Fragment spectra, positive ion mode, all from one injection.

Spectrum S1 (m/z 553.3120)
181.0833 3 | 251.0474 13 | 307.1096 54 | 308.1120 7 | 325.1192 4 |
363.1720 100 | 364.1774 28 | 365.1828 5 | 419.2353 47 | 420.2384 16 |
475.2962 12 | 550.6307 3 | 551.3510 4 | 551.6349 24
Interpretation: No annotation. Elutes at 612 s.

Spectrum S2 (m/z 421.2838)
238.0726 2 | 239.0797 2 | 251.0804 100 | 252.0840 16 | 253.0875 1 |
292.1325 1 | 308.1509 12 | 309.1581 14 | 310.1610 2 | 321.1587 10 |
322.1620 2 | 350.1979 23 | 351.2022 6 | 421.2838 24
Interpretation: Likely formula C27H36N2O2 ([M+H]+, ion C27H37N2O2+). Estimated probability 1.00. Elutes at 618 s.
Possible structures for C27H36N2O2 [M+H]+ (probability): 0.10 1-(2-ethylhexylamino)-4-(pentylamino)anthracene-9,10-dione, CCCCCNc1ccc(NCC(CC)CCCC)c2c1C(=O)c1ccccc1C2=O; 0.09 CCCCCCCCNc1ccc(NCCCCC)c2c1C(=O)c1ccccc1C2=O (in silico); 0.09 CCCCC(CC)CNc1ccc(NCCC(C)C)c2c1C(=O)c1ccccc1C2=O; 0.72 not listed
Peak formulas, by exact mass: 421.2838 = C27H37N2O2+ (precursor); 350.1979 = C22H26N2O2+•; 321.1587 = C20H21N2O2+; 309.1581 = C19H21N2O2+; 308.1509 = C19H20N2O2+•; 251.0804 = C15H11N2O2+

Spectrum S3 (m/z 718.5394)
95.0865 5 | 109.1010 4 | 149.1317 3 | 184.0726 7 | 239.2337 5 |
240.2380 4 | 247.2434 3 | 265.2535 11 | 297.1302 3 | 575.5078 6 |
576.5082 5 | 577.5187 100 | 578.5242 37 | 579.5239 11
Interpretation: Composition C39H77NO8P+; not identified further. Estimated probability 1.00. Elutes at 560 s.
Peak formulas, by exact mass: 577.5187 = C37H69O4+; 576.5082 = C33H71NO4P+; 265.2535 = C18H33O+; 184.0726 = C5H15NO4P+; 109.1010 = C8H13+

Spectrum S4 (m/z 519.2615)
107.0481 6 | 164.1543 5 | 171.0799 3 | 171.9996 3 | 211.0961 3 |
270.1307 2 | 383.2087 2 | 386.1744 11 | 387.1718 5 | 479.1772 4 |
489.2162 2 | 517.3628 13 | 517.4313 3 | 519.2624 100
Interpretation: No confident match or formula. Elutes at 561 s.

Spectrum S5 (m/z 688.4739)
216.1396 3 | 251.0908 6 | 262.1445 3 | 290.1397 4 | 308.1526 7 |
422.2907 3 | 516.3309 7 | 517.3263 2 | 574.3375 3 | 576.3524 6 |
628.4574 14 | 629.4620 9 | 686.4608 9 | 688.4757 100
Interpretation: Not annotated. Elutes at 615 s.

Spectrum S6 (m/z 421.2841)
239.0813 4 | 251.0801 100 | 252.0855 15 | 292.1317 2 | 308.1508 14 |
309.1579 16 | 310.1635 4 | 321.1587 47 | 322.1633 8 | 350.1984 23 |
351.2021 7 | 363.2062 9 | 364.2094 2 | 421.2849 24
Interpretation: Likely formula C27H36N2O2 ([M+H]+, ion C27H37N2O2+). Estimated probability 0.99. Elutes at 615 s.
Possible structures for C27H36N2O2 [M+H]+ (probability): 0.10 1-(2-ethylhexylamino)-4-(pentylamino)anthracene-9,10-dione, CCCCCNc1ccc(NCC(CC)CCCC)c2c1C(=O)c1ccccc1C2=O; 0.09 CCCCCCCCNc1ccc(NCCCCC)c2c1C(=O)c1ccccc1C2=O (in silico); 0.09 CCCCC(CC)CNc1ccc(NCCC(C)C)c2c1C(=O)c1ccccc1C2=O; 0.72 not listed
Peak formulas, by exact mass: 421.2849 = C27H37N2O2+ (precursor); 363.2062 = C23H27N2O2+; 350.1984 = C22H26N2O2+•; 321.1587 = C20H21N2O2+; 309.1579 = C19H21N2O2+; 308.1508 = C19H20N2O2+•; 251.0801 = C15H11N2O2+

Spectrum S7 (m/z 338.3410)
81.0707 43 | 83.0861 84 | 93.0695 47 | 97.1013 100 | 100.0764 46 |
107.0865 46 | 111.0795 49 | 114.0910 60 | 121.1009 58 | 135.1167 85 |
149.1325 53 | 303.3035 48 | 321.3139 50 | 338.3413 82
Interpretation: Composition C22H44NO+; not identified further. Estimated probability 1.00. Elutes at 597 s.
Peak formulas, by exact mass: 338.3413 = C22H44NO+ (precursor); 321.3139 = C22H41O+; 303.3035 = C22H39+; 149.1325 = C11H17+; 135.1167 = C10H15+; 121.1009 = C9H13+; 114.0910 = C6H12NO+; 111.0795 = C7H11O+; 100.0764 = C5H10NO+; 97.1013 = C7H13+; 93.0695 = C7H9+; 83.0861 = C6H11+; 81.0707 = C6H9+

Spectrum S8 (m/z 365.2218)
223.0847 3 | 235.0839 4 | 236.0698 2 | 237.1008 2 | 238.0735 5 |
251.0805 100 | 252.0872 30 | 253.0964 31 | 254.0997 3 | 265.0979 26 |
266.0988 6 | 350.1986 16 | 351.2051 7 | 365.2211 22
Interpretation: Likely formula C23H28N2O2 ([M+H]+, ion C23H29N2O2+). Likely class: Anthracenes. Estimated probability 0.97. Elutes at 545 s.
Possible structures for C23H28N2O2 [M+H]+ (probability): 0.47 1-(methylamino)-4-(octylamino)anthracene-9,10-dione, CCCCCCCCNc1ccc(NC)c2c1C(=O)c1ccccc1C2=O; 0.18 1-(2-ethylhexylamino)-4-(methylamino)anthracene-9,10-dione, CCCCC(CC)CNc1ccc(NC)c2c1C(=O)c1ccccc1C2=O; 0.35 not listed
Peak formulas, by exact mass: 365.2211 = C23H29N2O2+ (precursor); 351.2051 = C22H27N2O2+; 350.1986 = C22H26N2O2+•; 265.0979 = C16H13N2O2+; 253.0964 = C15H13N2O2+; 252.0872 = C15H12N2O2+•; 251.0805 = C15H11N2O2+

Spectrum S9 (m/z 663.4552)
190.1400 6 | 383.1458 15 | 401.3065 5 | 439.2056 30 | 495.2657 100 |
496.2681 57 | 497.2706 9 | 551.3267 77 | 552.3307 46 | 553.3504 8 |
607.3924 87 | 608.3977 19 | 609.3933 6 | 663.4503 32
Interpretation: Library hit: Tris(2,4-di-tert-butylphenyl)phosphate; C42H63O4P; [M+H]+; CC(C)(C)c1ccc(OP(=O)(Oc2ccc(C(C)(C)C)cc2C(C)(C)C)Oc2ccc(C(C)(C)C)cc2C(C)(C)C)c(C(C)(C)C)c1. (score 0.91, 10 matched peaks). Elutes at 720 s.
Peak formulas, by exact mass: 663.4503 = C42H64O4P+ (precursor); 607.3924 = C38H56O4P+; 551.3267 = C34H48O4P+; 495.2657 = C30H40O4P+

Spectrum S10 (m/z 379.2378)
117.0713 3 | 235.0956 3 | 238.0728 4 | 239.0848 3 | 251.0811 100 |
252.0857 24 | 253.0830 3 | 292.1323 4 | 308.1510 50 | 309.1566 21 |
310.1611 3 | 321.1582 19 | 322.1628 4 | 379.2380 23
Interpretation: Likely formula C24H30N2O2 ([M+H]+, ion C24H31N2O2+). Estimated probability 0.97. Elutes at 571 s.
Possible structures for C24H30N2O2 [M+H]+ (probability): 0.51 1,4-bis(pentylamino)anthracene-9,10-dione, CCCCCNc1ccc(NCCCCC)c2c1C(=O)c1ccccc1C2=O; 0.10 1,4-bis(3-methylbutylamino)anthracene-9,10-dione, CC(C)CCNc1ccc(NCCC(C)C)c2c1C(=O)c1ccccc1C2=O; 0.39 not listed
Peak formulas, by exact mass: 379.2380 = C24H31N2O2+ (precursor); 321.1582 = C20H21N2O2+; 308.1510 = C19H20N2O2+•; 292.1323 = C19H18NO2+; 251.0811 = C15H11N2O2+

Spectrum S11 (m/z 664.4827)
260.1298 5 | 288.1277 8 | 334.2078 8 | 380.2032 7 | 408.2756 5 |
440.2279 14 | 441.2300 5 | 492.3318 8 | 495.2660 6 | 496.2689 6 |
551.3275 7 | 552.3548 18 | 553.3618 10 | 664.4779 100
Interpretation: No confident match or formula. Elutes at 632 s.

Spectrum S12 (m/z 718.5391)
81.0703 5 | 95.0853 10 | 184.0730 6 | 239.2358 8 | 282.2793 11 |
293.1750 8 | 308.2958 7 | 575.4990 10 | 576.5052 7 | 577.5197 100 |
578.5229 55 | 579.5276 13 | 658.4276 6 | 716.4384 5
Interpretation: Composition C39H77NO8P+; not identified further. Estimated probability 1.00. Elutes at 563 s.
Peak formulas, by exact mass: 578.5229 = C33H73NO4P+; 577.5197 = C37H69O4+; 575.4990 = C37H67O4+; 308.2958 = C20H38NO+; 293.1750 = C17H25O4+; 282.2793 = C18H36NO+; 239.2358 = C16H31O+; 184.0730 = C5H15NO4P+; 95.0853 = C7H11+; 81.0703 = C6H9+

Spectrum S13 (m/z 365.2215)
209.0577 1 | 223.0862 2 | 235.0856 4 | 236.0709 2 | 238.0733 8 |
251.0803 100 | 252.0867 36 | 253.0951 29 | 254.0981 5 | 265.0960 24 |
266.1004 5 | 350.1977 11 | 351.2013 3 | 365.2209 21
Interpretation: Likely formula C23H28N2O2 ([M+H]+, ion C23H29N2O2+). Likely class: Anthracenes. Estimated probability 0.97. Elutes at 547 s.
Possible structures for C23H28N2O2 [M+H]+ (probability): 0.47 1-(methylamino)-4-(octylamino)anthracene-9,10-dione, CCCCCCCCNc1ccc(NC)c2c1C(=O)c1ccccc1C2=O; 0.18 1-(2-ethylhexylamino)-4-(methylamino)anthracene-9,10-dione, CCCCC(CC)CNc1ccc(NC)c2c1C(=O)c1ccccc1C2=O; 0.35 not listed
Peak formulas, by exact mass: 365.2209 = C23H29N2O2+ (precursor); 350.1977 = C22H26N2O2+•; 265.0960 = C16H13N2O2+; 253.0951 = C15H13N2O2+; 251.0803 = C15H11N2O2+

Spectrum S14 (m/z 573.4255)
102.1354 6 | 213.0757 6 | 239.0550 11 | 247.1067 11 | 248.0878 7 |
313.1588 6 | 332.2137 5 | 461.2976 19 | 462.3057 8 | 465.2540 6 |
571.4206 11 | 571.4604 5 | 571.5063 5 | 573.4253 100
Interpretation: No confident match or formula. Elutes at 598 s.

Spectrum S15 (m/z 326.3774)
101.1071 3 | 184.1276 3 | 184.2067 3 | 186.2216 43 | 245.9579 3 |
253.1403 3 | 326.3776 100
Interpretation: Composition C22H48N+; not identified further. Estimated probability 1.00. Elutes at 646 s.
Peak formulas, by exact mass: 326.3776 = C22H48N+ (precursor); 186.2216 = C12H28N+; 184.2067 = C12H26N+

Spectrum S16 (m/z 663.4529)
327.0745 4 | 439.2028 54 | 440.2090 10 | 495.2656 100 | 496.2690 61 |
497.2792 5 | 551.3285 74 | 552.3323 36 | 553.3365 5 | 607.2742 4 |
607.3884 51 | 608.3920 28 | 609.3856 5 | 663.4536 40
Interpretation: Neutral formula C42H63O4P ([M+H]+); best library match Tris(2,4-di-tert-butylphenyl)phosphate, SMILES CC(C)(C)c1ccc(OP(=O)(Oc2ccc(C(C)(C)C)cc2C(C)(C)C)Oc2ccc(C(C)(C)C)cc2C(C)(C)C)c(C(C)(C)C)c1. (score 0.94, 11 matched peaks). Elutes at 722 s.
Peak formulas, by exact mass: 663.4536 = C42H64O4P+ (precursor); 607.3884 = C38H56O4P+; 551.3285 = C34H48O4P+; 497.2792 = C30H42O4P+; 495.2656 = C30H40O4P+; 439.2028 = C26H32O4P+

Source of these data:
Mass spectrometer: impact
Medium: LB
Run type: medium control
Setting: static 24-well plate, 37 C
Time: 72 h
Title: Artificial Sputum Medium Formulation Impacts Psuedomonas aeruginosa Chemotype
